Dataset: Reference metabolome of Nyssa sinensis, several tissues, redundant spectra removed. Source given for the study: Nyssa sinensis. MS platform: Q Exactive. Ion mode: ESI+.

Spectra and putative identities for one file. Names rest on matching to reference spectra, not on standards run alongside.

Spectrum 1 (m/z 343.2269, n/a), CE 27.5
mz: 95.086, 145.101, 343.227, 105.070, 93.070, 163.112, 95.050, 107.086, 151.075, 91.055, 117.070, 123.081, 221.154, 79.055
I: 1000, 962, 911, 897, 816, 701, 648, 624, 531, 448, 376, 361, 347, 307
ann: C7H11+, C11H13+ loss of C11H18O3, precursor, C8H9+, C7H9+, C11H15O+ loss of C11H16O2, C6H7O+, C8H11+, C9H11O2+ loss of C13H20O, C7H7+, C9H9+, C8H11O+, -, C6H7+
Interpretation: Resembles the [M+H]+ spectrum of Tibolone (C#CC1(O)CCC2C3C(C)CC4=C(CCC(=O)C4)C3CCC21C, m/z 313.2162); the precursor differs by +CH2O. Ion C22H31O3+, neutral C22H30O3. Treat the relationship as a lead only.

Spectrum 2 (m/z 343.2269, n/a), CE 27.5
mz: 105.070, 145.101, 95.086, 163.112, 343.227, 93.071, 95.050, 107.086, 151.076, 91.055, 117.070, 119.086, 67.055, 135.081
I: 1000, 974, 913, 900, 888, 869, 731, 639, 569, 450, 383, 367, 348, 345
ann: C8H9+, C11H13+ loss of C11H18O3, C7H11+, C11H15O+ loss of C11H16O2, precursor, C7H9+, C6H7O+, C8H11+, C9H11O2+ loss of C13H20O, C7H7+, C9H9+, C9H11+, C5H7+, C9H11O+
Interpretation: Level 3: related to the [M+H]+ ion of Tibolone, C#CC1(O)CCC2C3C(C)CC4=C(CCC(=O)C4)C3CCC21C, with +CH2O (+30.0106 Da). Ion C22H31O3+, neutral C22H30O3. The link is tentative.

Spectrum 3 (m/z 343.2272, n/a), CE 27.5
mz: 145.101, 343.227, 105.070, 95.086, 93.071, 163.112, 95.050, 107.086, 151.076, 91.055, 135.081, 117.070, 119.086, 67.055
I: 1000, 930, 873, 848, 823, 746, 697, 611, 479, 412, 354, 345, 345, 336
ann: C11H13+ loss of C11H18O3, precursor, C8H9+, C7H11+, C7H9+, C11H15O+ loss of C11H16O2, C6H7O+, C8H11+, C9H11O2+ loss of C13H20O, C7H7+, C9H11O+, C9H9+, C9H11+, C5H7+
Interpretation: Composition C22H31O3+; not identified further. Confidence 1.00.

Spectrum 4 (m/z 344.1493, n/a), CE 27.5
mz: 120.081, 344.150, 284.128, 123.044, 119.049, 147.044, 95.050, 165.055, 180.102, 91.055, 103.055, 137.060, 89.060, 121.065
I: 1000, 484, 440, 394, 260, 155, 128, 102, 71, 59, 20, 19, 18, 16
ann: C8H10N+, precursor, C17H18NO3+ loss of C2H4O2, C7H7O2+, C8H7O+, C9H7O2+ loss of C10H15NO3, C6H7O+, C9H9O3+ loss of C10H13NO2, C10H14NO2+ loss of C9H8O3, C7H7+, -, -, -, -
Interpretation: C19H22NO5+; most likely C19H21NO5 as [M+H]+. No structure assigned. Confidence 0.96.
Ranked candidates for C19H21NO5 [M+H]+: 11% COC(=O)C(Cc1ccccc1)NC(Cc1ccc(O)cc1)C(=O)O (in silico); 10% COC(=O)C(Cc1ccccc1)NC(=O)CCc1ccc(O)c(O)c1; 79% other

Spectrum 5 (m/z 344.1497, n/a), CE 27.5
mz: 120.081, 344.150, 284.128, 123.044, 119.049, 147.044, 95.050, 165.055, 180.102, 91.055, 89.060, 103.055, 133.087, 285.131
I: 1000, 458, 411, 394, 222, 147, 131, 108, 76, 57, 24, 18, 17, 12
ann: C8H10N+, precursor, C17H18NO3+ loss of C2H4O2, C7H7O2+, C8H7O+, C9H7O2+ loss of C10H15NO3, C6H7O+, C9H9O3+ loss of C10H13NO2, C10H14NO2+ loss of C9H8O3, C7H7+, -, -, -, -
Interpretation: C19H22NO5+; most likely C19H21NO5 as [M+H]+. No structure assigned. Confidence 0.96.
Ranked candidates for C19H21NO5 [M+H]+: 11% COC(=O)C(Cc1ccccc1)NC(Cc1ccc(O)cc1)C(=O)O (in silico); 10% COC(=O)C(Cc1ccccc1)NC(=O)CCc1ccc(O)c(O)c1; 79% other

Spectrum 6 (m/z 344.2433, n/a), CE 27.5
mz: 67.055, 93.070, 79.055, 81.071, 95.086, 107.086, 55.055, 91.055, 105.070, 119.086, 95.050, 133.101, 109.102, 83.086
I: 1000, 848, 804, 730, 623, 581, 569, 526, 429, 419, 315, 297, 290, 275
ann: C5H7+, C7H9+, C6H7+, C6H9+, C7H11+, C8H11+, C4H7+, C7H7+, C8H9+, C9H11+, C6H7O+, C10H13+, C8H13+, C6H11+
Interpretation: C18H34NO5+; most likely C18H30O5 as [M+NH4]+. No structure assigned. Confidence 0.95.

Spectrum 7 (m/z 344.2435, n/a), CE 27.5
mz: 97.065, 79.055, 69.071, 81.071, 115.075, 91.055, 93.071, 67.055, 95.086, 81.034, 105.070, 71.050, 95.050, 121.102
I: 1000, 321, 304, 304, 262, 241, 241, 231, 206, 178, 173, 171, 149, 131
ann: C6H9O+, C6H7+, C5H9+, C6H9+, C6H11O2+, C7H7+, C7H9+, C5H7+, C7H11+, C5H5O+, C8H9+, C4H7O+, C6H7O+, C9H13+
Interpretation: C18H34NO5+; most likely C18H30O5 as [M+NH4]+. No structure assigned. Confidence 0.96.

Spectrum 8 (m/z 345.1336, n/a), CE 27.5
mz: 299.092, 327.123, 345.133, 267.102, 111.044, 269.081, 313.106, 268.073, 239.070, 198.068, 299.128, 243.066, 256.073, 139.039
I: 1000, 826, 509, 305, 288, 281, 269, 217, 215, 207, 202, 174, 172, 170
ann: C17H15O5+ loss of C2H6O, C19H19O5+ loss of H2O, precursor, C17H15O3+ loss of C2H6O3, C6H7O2+, C16H13O4+ loss of C3H8O2, -, C16H12O4+•, C15H11O3+ loss of C4H10O3, C13H10O2+•, C18H19O4+ loss of CH2O2, C14H11O4+ loss of C5H10O2, C15H12O4+•, C7H7O3+
Interpretation: C19H21O6+; most likely C19H20O6 as [M+H]+. No structure assigned. Confidence 0.99.

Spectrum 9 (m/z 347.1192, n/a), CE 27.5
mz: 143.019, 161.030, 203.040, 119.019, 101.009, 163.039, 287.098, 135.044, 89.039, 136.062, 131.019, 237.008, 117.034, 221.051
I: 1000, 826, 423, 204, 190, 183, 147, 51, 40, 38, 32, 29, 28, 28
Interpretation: Not annotated.

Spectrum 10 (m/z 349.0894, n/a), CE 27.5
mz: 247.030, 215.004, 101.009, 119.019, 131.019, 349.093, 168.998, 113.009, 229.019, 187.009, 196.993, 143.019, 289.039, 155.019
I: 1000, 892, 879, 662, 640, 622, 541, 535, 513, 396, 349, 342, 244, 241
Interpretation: Not annotated.

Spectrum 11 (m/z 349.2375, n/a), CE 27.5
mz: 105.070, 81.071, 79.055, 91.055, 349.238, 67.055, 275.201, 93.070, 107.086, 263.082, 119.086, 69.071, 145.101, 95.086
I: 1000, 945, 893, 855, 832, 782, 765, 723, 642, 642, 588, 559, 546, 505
ann: C8H9+, C6H9+, C6H7+, C7H7+, precursor, C5H7+, C18H27O2+ loss of C3H6O2, C7H9+, C8H11+, -, C9H11+, C5H9+, C11H13+, C7H11+
Interpretation: Composition C21H33O4+; not identified further. Confidence 1.00.

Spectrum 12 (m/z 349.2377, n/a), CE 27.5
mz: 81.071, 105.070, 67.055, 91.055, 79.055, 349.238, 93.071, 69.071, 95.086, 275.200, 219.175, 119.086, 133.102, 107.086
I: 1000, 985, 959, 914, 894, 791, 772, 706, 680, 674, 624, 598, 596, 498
ann: C6H9+, C8H9+, C5H7+, C7H7+, C6H7+, precursor, C7H9+, C5H9+, C7H11+, C18H27O2+ loss of C3H6O2, C15H23O+ loss of C6H10O3, C9H11+, C10H13+, C8H11+
Interpretation: Composition C21H33O4+; not identified further. Confidence 1.00.
Ranked candidates for C21H34O5 [M+H-H2O]+: 38% CCC=CCC1C(=O)C=CC1CCCCCCCC(=O)OCC(O)CO; 62% other

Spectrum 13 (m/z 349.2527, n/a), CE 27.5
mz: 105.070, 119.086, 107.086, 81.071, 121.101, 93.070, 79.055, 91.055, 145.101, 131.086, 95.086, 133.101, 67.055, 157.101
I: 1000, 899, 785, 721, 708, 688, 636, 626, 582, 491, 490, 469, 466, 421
ann: C8H9+, C9H11+, C8H11+, C6H9+, C9H13+, C7H9+, C6H7+, C7H7+, C11H13+, C10H11+, C7H11+, C10H13+, C5H7+, C12H13+ loss of C13H20O
Interpretation: Composition C25H33O+; not identified further. Confidence 0.91.
Ranked candidates: 9% CC(C=O)=CC=CC=C(C)C=CC=C(C)C=CC1C(C)=CC(O)CC1(C)C as [M+H-H2O]+; 4% CC(C=O)=CC=CC=C(C)C=CC=C(C)C=CC1C(C)=CC=CC1(C)C as [M+H]+ (in silico); 3% CC(C)=CC=CC(C)=CC=CC(C)=CC=CC=C(C)C=CC=C(C)C=O as [M+H]+ (in silico); 84% other

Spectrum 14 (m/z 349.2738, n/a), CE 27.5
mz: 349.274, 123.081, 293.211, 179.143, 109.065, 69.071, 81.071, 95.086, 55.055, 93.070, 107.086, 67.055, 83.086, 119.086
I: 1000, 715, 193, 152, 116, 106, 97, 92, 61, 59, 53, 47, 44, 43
ann: precursor, C8H11O+, -, C12H19O+ loss of C10H18O2, C7H9O+, C5H9+, C6H9+, C7H11+, C4H7+, C7H9+, C8H11+, C5H7+, C6H11+, C9H11+
Interpretation: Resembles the [M+H-H2O]+ spectrum of FA 20:2;O (m/z 307.2632); the precursor differs by +C2H2O. Ion formula C22H37O3+. The formula is firmer than the structure.

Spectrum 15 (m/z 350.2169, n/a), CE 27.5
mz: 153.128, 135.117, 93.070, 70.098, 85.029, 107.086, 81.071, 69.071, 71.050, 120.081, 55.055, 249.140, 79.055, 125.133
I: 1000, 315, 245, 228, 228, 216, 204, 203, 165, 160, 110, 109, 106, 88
ann: C10H17O+ loss of C6H15NO6, C10H15+, C7H9+, -, C4H5O2+, C8H11+, C6H9+, C5H9+, C4H7O+, -, C4H7+, -, C6H7+, C9H17+
Interpretation: Composition C16H32NO7+; not identified further. Confidence 1.00.

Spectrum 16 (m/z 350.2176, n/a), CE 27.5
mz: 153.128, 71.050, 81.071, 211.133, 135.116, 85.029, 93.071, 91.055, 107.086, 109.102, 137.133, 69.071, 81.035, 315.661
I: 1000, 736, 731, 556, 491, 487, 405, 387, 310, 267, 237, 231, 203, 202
ann: C10H17O+ loss of C6H15NO6, C4H7O+, C6H9+, -, C10H15+, C4H5O2+, C7H9+, C7H7+, C8H11+, C8H13+, C10H17+, C5H9+, C5H5O+, -
Interpretation: C16H32NO7+; most likely C16H28O7 as [M+NH4]+. No structure assigned. Confidence 0.94.

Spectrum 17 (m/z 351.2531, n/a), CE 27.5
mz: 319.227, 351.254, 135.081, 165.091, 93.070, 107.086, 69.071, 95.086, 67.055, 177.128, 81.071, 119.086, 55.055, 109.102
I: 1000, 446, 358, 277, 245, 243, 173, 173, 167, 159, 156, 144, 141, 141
ann: C20H31O3+ loss of CH4O, precursor, C9H11O+, C10H13O2+ loss of C11H22O2, C7H9+, C8H11+, C5H9+, C7H11+, C5H7+, C12H17O+ loss of C9H18O3, C6H9+, C9H11+, C4H7+, C8H13+
Interpretation: C21H35O4+; most likely C21H34O4 as [M+H]+. No structure assigned. Confidence 0.78.

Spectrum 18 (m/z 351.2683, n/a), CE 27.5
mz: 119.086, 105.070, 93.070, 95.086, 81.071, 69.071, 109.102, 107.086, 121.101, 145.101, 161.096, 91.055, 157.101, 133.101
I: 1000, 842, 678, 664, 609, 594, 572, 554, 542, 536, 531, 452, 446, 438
ann: C9H11+, C8H9+, C7H9+, C7H11+, C6H9+, C5H9+, C8H13+, C8H11+, C9H13+, C11H13+, C11H13O+ loss of C14H22, C7H7+, C12H13+ loss of C13H22O, C10H13+
Interpretation: Composition C25H35O+; not identified further. Confidence 1.00.

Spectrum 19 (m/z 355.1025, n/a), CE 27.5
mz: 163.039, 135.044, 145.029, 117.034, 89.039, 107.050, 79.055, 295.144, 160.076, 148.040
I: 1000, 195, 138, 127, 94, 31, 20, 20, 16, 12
ann: C9H7O3+ loss of C7H12O6, C8H7O2+, C9H5O2+, C8H5O+, C7H5+, C7H7O+, C6H7+, -, -, -
Interpretation: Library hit: Chlorogenic Acid; C16H18O9; [M+H]+; O=C(C=Cc1ccc(O)c(O)c1)OC1CC(O)(C(=O)O)CC(O)C1O. Ambiguous: Cryptochlorogenic acid (O=C(C=Cc1ccc(O)c(O)c1)OC1C(O)CC(O)(C(=O)O)CC1O) fits too.

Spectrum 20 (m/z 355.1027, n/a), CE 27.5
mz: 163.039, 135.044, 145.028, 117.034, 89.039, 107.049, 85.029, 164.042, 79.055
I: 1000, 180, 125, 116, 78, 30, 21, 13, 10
ann: C9H7O3+ loss of C7H12O6, C8H7O2+, C9H5O2+, C8H5O+, C7H5+, C7H7O+, -, -, C6H7+
Interpretation: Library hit: Chlorogenic Acid; C16H18O9; [M+H]+; c1c(C=CC(=O)OC2CC(O)(C(=O)O)CC(O)C2O)ccc(O)c1O. Ambiguous: Cryptochlorogenic acid (O=C(C=Cc1ccc(O)c(O)c1)OC1C(O)CC(O)(C(=O)O)CC1O) fits too.

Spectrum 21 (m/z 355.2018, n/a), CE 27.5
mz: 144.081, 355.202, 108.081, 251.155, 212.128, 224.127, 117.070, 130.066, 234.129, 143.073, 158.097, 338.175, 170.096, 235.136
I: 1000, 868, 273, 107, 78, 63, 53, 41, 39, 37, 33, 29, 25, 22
ann: C10H10N+, precursor, C7H10N+, C17H19N2+ loss of C4H8O3, C11H18NO3+ loss of C10H9N, -, C9H9+, C9H8N+, -, -, -, -, -, -
Interpretation: Composition C21H27N2O3+; not identified further. Class: Corynanthean-type alkaloids. Confidence 1.00.

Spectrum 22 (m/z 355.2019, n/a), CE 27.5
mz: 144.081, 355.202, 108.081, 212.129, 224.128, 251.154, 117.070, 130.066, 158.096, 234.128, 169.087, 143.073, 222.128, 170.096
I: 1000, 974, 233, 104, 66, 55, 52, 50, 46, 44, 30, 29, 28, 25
ann: C10H10N+, precursor, C7H10N+, C11H18NO3+ loss of C10H9N, C12H18NO3+ loss of C9H9N, C17H19N2+ loss of C4H8O3, C9H9+, C9H8N+, C11H12N+ loss of C10H15NO3, C17H16N+ loss of C4H11NO3, -, -, -, -
Interpretation: Composition C21H27N2O3+; not identified further. Confidence 1.00.

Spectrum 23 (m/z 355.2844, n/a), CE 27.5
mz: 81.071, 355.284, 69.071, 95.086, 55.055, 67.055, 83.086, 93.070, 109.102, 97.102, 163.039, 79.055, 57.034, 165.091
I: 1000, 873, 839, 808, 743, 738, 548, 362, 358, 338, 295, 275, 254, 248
ann: C6H9+, precursor, C5H9+, C7H11+, C4H7+, C5H7+, C6H11+, C7H9+, C8H13+, C7H13+, -, C6H7+, C3H5O+, C10H13O2+ loss of C11H26O2
Interpretation: C21H39O4+; most likely C21H38O4 as [M+H]+. No structure assigned. Class: Fatty Acyls. Confidence 0.93.

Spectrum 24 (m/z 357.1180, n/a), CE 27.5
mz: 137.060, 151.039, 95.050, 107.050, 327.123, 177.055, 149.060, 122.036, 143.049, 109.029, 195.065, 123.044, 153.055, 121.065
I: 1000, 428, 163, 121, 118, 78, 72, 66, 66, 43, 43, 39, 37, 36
ann: C8H9O2+, C8H7O3+, C6H7O+, C7H7O+, -, C10H9O3+ loss of C6H12O6, C9H9O2+, -, C10H7O+, C6H5O2+, C10H11O4+ loss of C6H10O5, -, -, -
Interpretation: Composition C16H21O9+; not identified further. Confidence 1.00.

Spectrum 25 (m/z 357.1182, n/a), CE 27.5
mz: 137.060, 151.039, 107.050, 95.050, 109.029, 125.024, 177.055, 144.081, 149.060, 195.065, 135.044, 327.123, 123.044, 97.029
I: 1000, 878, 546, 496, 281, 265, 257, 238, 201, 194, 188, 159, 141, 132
ann: C8H9O2+, C8H7O3+, C7H7O+, C6H7O+, C6H5O2+, C6H5O3+, C10H9O3+ loss of C6H12O6, -, C9H9O2+, C10H11O4+ loss of C6H10O5, C8H7O2+, -, C7H7O2+, C5H5O2+
Interpretation: Composition C16H21O9+; not identified further. Confidence 1.00.

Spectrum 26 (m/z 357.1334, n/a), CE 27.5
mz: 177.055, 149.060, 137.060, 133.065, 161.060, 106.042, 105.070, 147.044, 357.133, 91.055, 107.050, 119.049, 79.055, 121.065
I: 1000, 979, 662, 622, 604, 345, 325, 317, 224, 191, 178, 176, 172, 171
ann: C10H9O3+ loss of C10H12O3, C9H9O2+, C8H9O2+, C9H9O+, C10H9O2+ loss of C10H12O4, C7H6O+•, C8H9+, C9H7O2+, precursor, C7H7+, C7H7O+, C8H7O+, C6H7+, C8H9O+
Interpretation: Composition C20H21O6+; not identified further. Confidence 1.00.

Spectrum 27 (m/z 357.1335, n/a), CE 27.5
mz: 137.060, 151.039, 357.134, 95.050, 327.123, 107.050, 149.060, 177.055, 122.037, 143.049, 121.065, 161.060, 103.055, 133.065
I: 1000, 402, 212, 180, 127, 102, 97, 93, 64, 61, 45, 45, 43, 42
ann: C8H9O2+, C8H7O3+, precursor, C6H7O+, C19H19O5+ loss of CH2O, C7H7O+, C9H9O2+, C10H9O3+ loss of C10H12O3, -, C10H7O+, C8H9O+, C10H9O2+ loss of C10H12O4, C8H7+, C9H9O+
Interpretation: Composition C20H21O6+; not identified further. Confidence 1.00.

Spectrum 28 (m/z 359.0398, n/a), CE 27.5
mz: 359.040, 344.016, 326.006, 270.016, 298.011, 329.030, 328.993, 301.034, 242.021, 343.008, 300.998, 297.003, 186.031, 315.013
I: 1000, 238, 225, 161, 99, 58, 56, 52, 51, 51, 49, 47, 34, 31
ann: precursor, -, -, -, -, C16H9O8+ loss of CH2O, -, C15H9O7+ loss of C2H2O2, -, -, -, -, C11H6O3+•, -
Interpretation: C17H11O9+; most likely C17H10O9 as [M+H]+. No structure assigned. Confidence 1.00.

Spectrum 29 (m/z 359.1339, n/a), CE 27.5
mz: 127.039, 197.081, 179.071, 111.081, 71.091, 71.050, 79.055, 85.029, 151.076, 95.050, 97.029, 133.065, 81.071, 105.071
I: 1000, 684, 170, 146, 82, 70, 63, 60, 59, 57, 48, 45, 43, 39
ann: C6H7O3+, C10H13O4+ loss of C6H10O5, C10H11O3+ loss of C6H12O6, C7H11O+, -, C4H7O+, C6H7+, C4H5O2+, C9H11O2+, C6H7O+, C5H5O2+, C9H9O+, C6H9+, C8H9+
Interpretation: sweroside, C16H22O9, [M+H]+, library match (level 2). SMILES C=CC1C(OC2OC(CO)C(O)C(O)C2O)OC=C2C(=O)OCCC21 A positional isomer or stereoisomer could give the same spectrum.

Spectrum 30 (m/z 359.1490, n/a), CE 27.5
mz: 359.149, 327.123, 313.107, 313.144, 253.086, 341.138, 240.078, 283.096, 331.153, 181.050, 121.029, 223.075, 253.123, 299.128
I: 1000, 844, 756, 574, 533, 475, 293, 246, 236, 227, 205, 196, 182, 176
ann: precursor, C19H19O5+ loss of CH4O, C18H17O5+ loss of C2H6O, C19H21O4+ loss of CH2O2, C16H13O3+ loss of C4H10O3, C20H21O5+ loss of H2O, C15H12O3+•, C17H15O4+ loss of C3H8O2, -, C9H9O4+ loss of C11H14O2, C7H5O2+, C15H11O2+ loss of C5H12O4, C17H17O2+ loss of C3H6O4, C18H19O4+ loss of C2H4O2
Interpretation: C20H23O6+; most likely C20H22O6 as [M+H]+. No structure assigned. Class: 2-arylbenzofuran flavonoids. Confidence 1.00.
Ranked candidates for C20H22O6 [M+H]+: 44% COc1cc(-c2cc3cc(CCCO)cc(OC)c3o2)cc(OC)c1O; 56% other
